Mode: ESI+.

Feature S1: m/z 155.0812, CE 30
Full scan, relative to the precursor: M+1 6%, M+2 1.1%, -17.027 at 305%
[72.938, 92]
[109.076, 356] [C6H9N2+ loss of CH2O2]
[110.072, 326]
[110.084, 233]
[111.092, 106] [C6H11N2+ loss of CO2]
[113.964, 172]
[131.974, 151]
[137.071, 86] [C7H9N2O+ loss of H2O]
[155.081, 10000] [precursor]
Result: Composition C7H11N2O2+; not identified further. Estimated probability 1.00. It comes off at 102 s.
Chance of each structure for C7H10N2O2 [M+H]+: 2-(3,5-dimethylimidazol-4-yl)acetic acid, Cc1ncn(C)c1CC(=O)O 0.07; 2-(1,3-dimethylimidazol-1-ium-4-yl)acetate, Cn1cc(CC(=O)[O-])[n+](C)c1 0.03; none of these 0.90

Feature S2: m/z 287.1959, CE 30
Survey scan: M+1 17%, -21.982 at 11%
[144.102, 10000] [C7H14NO2+]
[145.105, 415]
Result: Composition C14H27N2O4+; not identified further. Class: Carboxylic acids and derivatives. Estimated probability 0.98. It comes off at 102 s.

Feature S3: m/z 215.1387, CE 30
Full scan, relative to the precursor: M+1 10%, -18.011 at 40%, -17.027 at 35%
[60.081, 976] [C3H10N+]
[68.050, 997] [C4H6N+]
[70.029, 983] [C3H4NO+]
[70.066, 3206] [C4H8N+]
[71.050, 365]
[72.081, 1064] [C4H10N+]
[74.097, 3733] [C4H12N+]
[84.081, 1565] [C5H10N+]
[86.097, 352]
[95.049, 815] [C6H7O+]
[95.086, 345]
[98.060, 1241] [C5H8NO+]
[102.091, 378]
[105.070, 405] [C8H9+]
[109.101, 1164] [C8H13+]
[114.055, 10000] [C5H8NO2+]
[116.071, 983] [C5H10NO2+ loss of C5H9NO]
[127.112, 1522] [C8H15O+ loss of C2H4N2O2]
[128.071, 429] [C6H10NO2+ loss of C4H9NO]
[137.071, 351]
[140.070, 425] [C7H10NO2+ loss of C3H9NO]
[141.000, 2432]
[142.050, 1619] [C6H8NO3+ loss of C4H11N]
[152.070, 3457] [C8H10NO2+ loss of C2H9NO]
[154.050, 386]
[155.082, 974] [C7H11N2O2+ loss of C3H8O]
[158.027, 1266]
[160.096, 1057]
[168.065, 448]
[169.098, 472] [C8H13N2O2+ loss of C2H6O]
[170.081, 1198] [C8H12NO3+ loss of C2H7N]
[197.092, 1023]
[198.076, 1138]
[198.112, 356]
[203.911, 356]
[215.139, 7017] [precursor]
Result: Likely formula C10H18N2O3 ([M+H]+, ion C10H19N2O3+). Estimated probability 0.84. It comes off at 103 s.

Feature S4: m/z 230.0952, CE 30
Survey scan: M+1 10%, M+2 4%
[60.081, 3425] [C3H10N+ protonated trimethylamine]
[127.032, 10000] [C5H7N2S+]
[186.106, 6084] [C8H16N3S+ loss of CO2]
[230.095, 1283] [precursor]
Result: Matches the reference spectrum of Ergothioneine. Formula C9H15N3O2S, ion [M+H]+, structure C[N+](C)(C)C(Cc1c[nH]c(=S)[nH]1)C(=O)[O-]. Compound class: Organic acids and derivatives > Carboxylic acids and derivatives. It comes off at 103 s.

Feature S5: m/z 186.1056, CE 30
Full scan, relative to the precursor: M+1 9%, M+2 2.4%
[58.066, 150] [C3H8N+]
[59.074, 158]
[60.081, 1403] [C3H10N+]
[81.034, 207]
[113.000, 118]
[126.055, 169]
[127.032, 3337] [C5H7N2S+ loss of C3H9N]
[138.055, 191]
[140.070, 113]
[144.065, 131]
[186.106, 10000] [precursor]
Result: Composition C8H16N3S+; not identified further. May be an in-source fragment. Estimated probability 1.00. It comes off at 103 s.

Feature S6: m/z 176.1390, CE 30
[60.056, 312]
[70.066, 5308] [C4H8N+]
[71.069, 437]
[85.040, 536] [C3H5N2O+ loss of C4H13NO]
[88.022, 421]
[98.060, 417] [C5H8NO+ loss of C2H10N2O]
[112.076, 10000] [C6H10NO+ loss of CH8N2O]
[113.079, 1414]
[116.071, 2061] [C5H10NO2+ loss of C2H8N2]
[117.055, 337]
[117.066, 2206] [C4H9N2O2+ loss of C3H9N]
[128.951, 744]
[129.102, 859] [C6H13N2O+ loss of CH5NO]
[134.027, 442]
[146.961, 1196]
[153.956, 614]
[158.027, 522]
[158.080, 343]
Result: Composition C7H18N3O2+; not identified further. Estimated probability 0.98. It comes off at 104 s.

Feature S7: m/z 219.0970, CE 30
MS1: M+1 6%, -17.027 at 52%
[84.045, 960] [C4H6NO+]
[84.081, 1161] [C5H10N+]
[88.040, 480] [C3H6NO2+]
[90.055, 450] [C3H8NO2+]
[97.029, 718] [C5H5O2+]
[102.092, 652] [C5H12NO+]
[112.076, 10000] [C6H10NO+]
[113.079, 484]
[114.055, 638] [C5H8NO2+]
[116.071, 364]
[130.050, 679] [C5H8NO3+ loss of C3H7NO2]
[130.086, 510] [C6H12NO2+ loss of C2H3NO3]
[138.055, 418] [C7H8NO2+ loss of CH7NO3]
[142.050, 522] [C6H8NO3+ loss of C2H7NO2]
[144.102, 585] [C7H14NO2+ loss of CHNO3]
[148.060, 643] [C5H10NO4+ loss of C3H5NO]
[156.065, 1937] [C7H10NO3+ loss of CH5NO2]
[158.045, 387]
[172.952, 339]
[173.091, 319]
[174.076, 1119] [C7H12NO4+ loss of CH3NO]
[184.061, 403] [C8H10NO4+ loss of H2O + NH3]
[201.050, 516]
[202.071, 545] [C8H12NO5+ loss of NH3]
[219.096, 991] [precursor]
Result: Likely formula C8H14N2O5 ([M+H]+, ion C8H15N2O5+). Class: Carboxylic acids and derivatives. Estimated probability 0.91. It comes off at 104 s.

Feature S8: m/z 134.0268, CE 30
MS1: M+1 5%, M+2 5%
[86.990, 323] [C3H3OS+ loss of CH5NO]
[88.022, 10000] [C3H6NS+ loss of CH2O2]
[102.092, 815]
[134.027, 2341] [precursor]
Result: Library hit: Thiazolidine-4-carboxylic acid; C4H7NO2S; [M+H]+; C1NC(C(=O)O)CS1. Belongs to Organic acids and derivatives / Carboxylic acids and derivatives. It comes off at 104 s.

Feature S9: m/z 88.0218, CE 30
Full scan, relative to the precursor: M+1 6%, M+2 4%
[56.965, 154]
[58.996, 2467] [C2H3S+ loss of CH3N]
[60.045, 145]
[61.011, 1068] [C2H5S+ loss of HCN]
[70.029, 133]
[70.066, 170]
[71.013, 969]
[71.050, 122]
[72.045, 122]
[88.022, 10000] [precursor]
Result: Composition C3H6NS+; not identified further. May be an in-source fragment. Estimated probability 1.00. It comes off at 105 s.

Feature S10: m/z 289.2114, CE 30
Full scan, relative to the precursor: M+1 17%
[144.102, 417] [C7H14NO2+]
[146.117, 10000] [C7H16NO2+]
[147.121, 405]
Result: Composition C14H29N2O4+; not identified further. Class: Carboxylic acids and derivatives. Estimated probability 0.98. It comes off at 105 s.

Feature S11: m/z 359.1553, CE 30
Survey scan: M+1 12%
[86.060, 4131] [C4H8NO+]
[143.081, 10000] [C6H11N2O2+]
[144.085, 340]
[171.076, 5239] [C7H11N2O3+]
[189.087, 3083] [C7H13N2O4+]
[302.134, 876] [C12H20N3O6+ loss of C2H3NO]
Result: Likely formula C14H22N4O7 ([M+H]+, ion C14H23N4O7+). Class: Carboxylic acids and derivatives. Estimated probability 1.00. It comes off at 105 s.
Chance of each structure for C14H22N4O7 [M+H]+: NCC(=O)N1CC(O)CC1C(=O)N1CC(O)CC1C(=O)NCC(=O)O (in silico) 0.17; none of these 0.83

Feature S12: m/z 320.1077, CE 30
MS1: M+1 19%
[60.081, 10000] [C3H10N+]
[69.034, 1014] [C4H5O+]
[84.045, 1525] [C4H6NO+]
[84.081, 441] [C5H10N+]
[88.040, 1059] [C3H6NO2+]
[102.055, 2639] [C4H8NO2+]
[102.092, 984] [C5H12NO+]
[104.017, 1184]
[113.023, 2207] [C5H5O3+]
[116.034, 3430] [C4H6NO3+]
[122.027, 2349]
[124.039, 731] [C6H6NO2+]
[127.050, 1794] [C5H7N2O2+]
[130.050, 2551] [C5H8NO3+]
[132.011, 4351]
[134.045, 927] [C4H8NO4+]
[141.065, 2891] [C6H9N2O2+]
[145.060, 1597] [C5H9N2O3+]
[148.006, 8784]
[148.060, 2710] [C5H10NO4+]
[150.022, 2969]
[159.076, 3225] [C6H11N2O3+]
[170.044, 666] [C7H8NO4+]
[173.055, 1131] [C6H9N2O4+]
[176.128, 437] [C8H18NO3+]
[176.164, 961]
[187.071, 1963] [C7H11N2O4+]
[188.037, 1047]
[205.081, 1008] [C7H13N2O5+]
[216.032, 977]
[217.016, 912]
[238.082, 420] [C10H12N3O4+ loss of CH6O4]
[244.081, 1024] [C10H14NO6+ loss of CH4N2O2]
[261.966, 771]
[262.092, 747] [C10H16NO7+ loss of CH2N2O]
[302.026, 805]
Result: Likely formula C11H17N3O8 ([M+H]+, ion C11H18N3O8+). Estimated probability 0.96. It comes off at 105 s.
Chance of each structure for C11H17N3O8 [M+H]+: Asp-Gly-Glu, NC(CC(=O)O)C(=O)NCC(=O)NC(CCC(=O)O)C(=O)O 0.13; none of these 0.87

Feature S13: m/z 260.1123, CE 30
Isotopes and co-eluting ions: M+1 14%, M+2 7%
[70.067, 1177]
[84.046, 504]
[85.030, 378]
[86.062, 518]
[97.030, 675]
[98.984, 920]
[100.076, 335]
[104.108, 316]
[114.066, 413]
[116.071, 3523] [C5H10NO2+]
[127.040, 615] [C6H7O3+]
[128.071, 5635] [C6H10NO2+]
[130.050, 751] [C5H8NO3+]
[132.065, 468] [C5H10NO3+]
[144.102, 371]
[152.070, 358]
[180.065, 612] [C9H10NO3+ loss of C2H8O3]
[185.153, 300]
[189.087, 1560]
[196.096, 535] [C10H14NO3+ loss of CH2O2 + H2O]
[198.076, 2180] [C9H12NO4+ loss of C2H6O2]
[214.107, 2637] [C10H16NO4+ loss of CH2O2]
[226.071, 876] [C10H12NO5+ loss of CH6O]
[232.118, 3547] [C10H18NO5+ loss of CO]
[242.102, 10000] [C11H16NO5+ loss of H2O]
[243.103, 671]
[260.112, 9141] [precursor]
Result: Composition C11H18NO6+; not identified further. Class: Carboxylic acids and derivatives. Estimated probability 1.00. It comes off at 106 s.

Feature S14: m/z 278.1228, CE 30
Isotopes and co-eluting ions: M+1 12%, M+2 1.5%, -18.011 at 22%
[57.071, 1978] [C4H9+]
[70.066, 374]
[116.071, 1687] [C5H10NO2+]
[128.071, 2349] [C6H10NO2+]
[149.023, 7422] [C8H5O3+]
[214.107, 827] [C10H16NO4+ loss of CH2O2 + H2O]
[232.117, 1757] [C10H18NO5+ loss of CH2O2]
[242.102, 4514] [C11H16NO5+ loss of 2 H2O]
[260.112, 10000] [C11H18NO6+ loss of H2O]
[261.116, 664]
Result: Likely formula C11H19NO7 ([M+H]+, ion C11H20NO7+). Class: Carboxylic acids and derivatives. Estimated probability 0.95. It comes off at 108 s.
Chance of each structure for C11H19NO7 [M+H]+: N-(1-Deoxy-1-fructosyl)proline, O=C(O)C1CCCN1CC1(O)OC(CO)C(O)C1O 0.27; O=C(O)C1CCCN1CC1(O)OCC(O)C(O)C1O 0.16; O=C(OCC1OC(O)C(O)C(O)C1O)C1CCCN1 0.04; O=CC(O)C(O)C(O)C(O)CN1CCCC1C(=O)O (in silico) 0.04; none of these 0.49

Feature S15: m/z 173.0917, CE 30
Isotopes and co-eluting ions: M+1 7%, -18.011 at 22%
[70.066, 10000] [C4H8N+]
[114.055, 4397] [C5H8NO2+ loss of C2H5NO]
[128.071, 1312] [C6H10NO2+ loss of CH3NO]
[173.092, 3027] [precursor]
Result: Likely formula C7H12N2O3 ([M+H]+, ion C7H13N2O3+). Class: Carboxylic acids and derivatives. Estimated probability 0.83. It comes off at 108 s.
Chance of each structure for C7H12N2O3 [M+H]+: Glycyl-L-proline, NCC(=O)N1CCCC1C(=O)O 0.26; none of these 0.74

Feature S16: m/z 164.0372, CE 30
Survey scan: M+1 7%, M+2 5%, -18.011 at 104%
[60.045, 766]
[74.006, 479]
[86.990, 302] [C3H3OS+ loss of C2H7NO2]
[100.022, 10000] [C4H6NS+ loss of CH2O2 + H2O]
[105.001, 411] [C3H5O2S+ loss of C2H5NO]
[118.032, 811] [C4H8NOS+ loss of CH2O2]
[146.027, 3289] [C5H8NO2S+ loss of H2O]
[164.036, 585] [precursor]
Result: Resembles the [M+H]+ spectrum of 3-hydroxypropionyl glycine (O=C(O)CNC(=O)CCO, m/z 148.0604); the precursor differs by +S -O. Formula C5H9NO3S, [M+H]+. The link is tentative. It comes off at 108 s.

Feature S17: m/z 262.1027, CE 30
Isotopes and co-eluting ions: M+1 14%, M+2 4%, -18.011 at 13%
[60.082, 1014] [C3H10N+]
[70.029, 4231] [C3H4NO+]
[74.024, 1283] [C2H4NO2+]
[84.045, 1171] [C4H6NO+]
[84.081, 3716] [C5H10N+]
[87.056, 611] [C3H7N2O+]
[88.040, 664] [C3H6NO2+]
[90.055, 6968] [C3H8NO2+]
[99.055, 1010] [C4H7N2O+]
[100.039, 1593] [C4H6NO2+]
[101.071, 1772] [C4H9N2O+]
[102.055, 942] [C4H8NO2+]
[102.092, 1410] [C5H12NO+]
[117.066, 861] [C4H9N2O2+]
[120.102, 2212] [C5H14NO2+]
[127.050, 5762] [C5H7N2O2+]
[128.034, 888] [C5H6NO3+]
[129.066, 1021] [C5H9N2O2+]
[130.050, 1876] [C5H8NO3+]
[130.086, 581] [C6H12NO2+]
[133.061, 1187] [C4H9N2O3+]
[144.102, 684] [C7H14NO2+]
[145.061, 10000] [C5H9N2O3+]
[147.076, 5430] [C5H11N2O3+]
[147.113, 533] [C6H15N2O2+]
[148.060, 773] [C5H10NO4+]
[152.070, 758] [C8H10NO2+]
[155.045, 1141] [C6H7N2O3+]
[173.056, 6968] [C6H9N2O4+ loss of C3H7NO2]
[180.065, 964]
[198.074, 1111]
[198.090, 3271]
[199.107, 696]
[200.092, 5410]
[203.048, 2194]
[226.067, 731]
Result: Likely formula C9H15N3O6 ([M+H]+, ion C9H16N3O6+). Estimated probability 0.99. It comes off at 110 s.

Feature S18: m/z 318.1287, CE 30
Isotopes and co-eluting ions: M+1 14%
[70.066, 522] [C4H8N+]
[76.040, 1188] [C2H6NO2+]
[84.045, 814] [C4H6NO+]
[84.081, 1013] [C5H10N+]
[86.060, 4062] [C4H8NO+]
[130.086, 1039] [C6H12NO2+]
[147.113, 2437] [C6H15N2O2+]
[173.092, 885] [C7H13N2O3+]
[189.087, 2593] [C7H13N2O4+]
[197.092, 4836] [C9H13N2O3+]
[225.087, 10000] [C10H13N2O4+ loss of C2H7NO3]
[226.090, 708]
Result: Likely formula C12H19N3O7 ([M+H]+, ion C12H20N3O7+). Class: Carboxylic acids and derivatives. Estimated probability 0.90. It comes off at 111 s.
Chance of each structure for C12H19N3O7 [M+H]+: NC(CCC(=O)O)C(=O)N1CCC(O)C1C(=O)NCC(=O)O (in silico) 0.07; NC(CCC(=O)O)C(=O)N1CC(O)CC1C(=O)NCC(=O)O (in silico) 0.06; none of these 0.87

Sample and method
Source: Mus musculus
Acquired on: Thermo Q Exactive Orbitrap
Study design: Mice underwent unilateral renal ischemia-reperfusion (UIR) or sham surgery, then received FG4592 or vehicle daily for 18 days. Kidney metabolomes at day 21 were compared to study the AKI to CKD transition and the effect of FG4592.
Run details: material: kidney; treatment: unilateral ischemia-reperfusion (UIR); time: day 21 after surgery; method: positive mode; strain: C57BL/6
Title: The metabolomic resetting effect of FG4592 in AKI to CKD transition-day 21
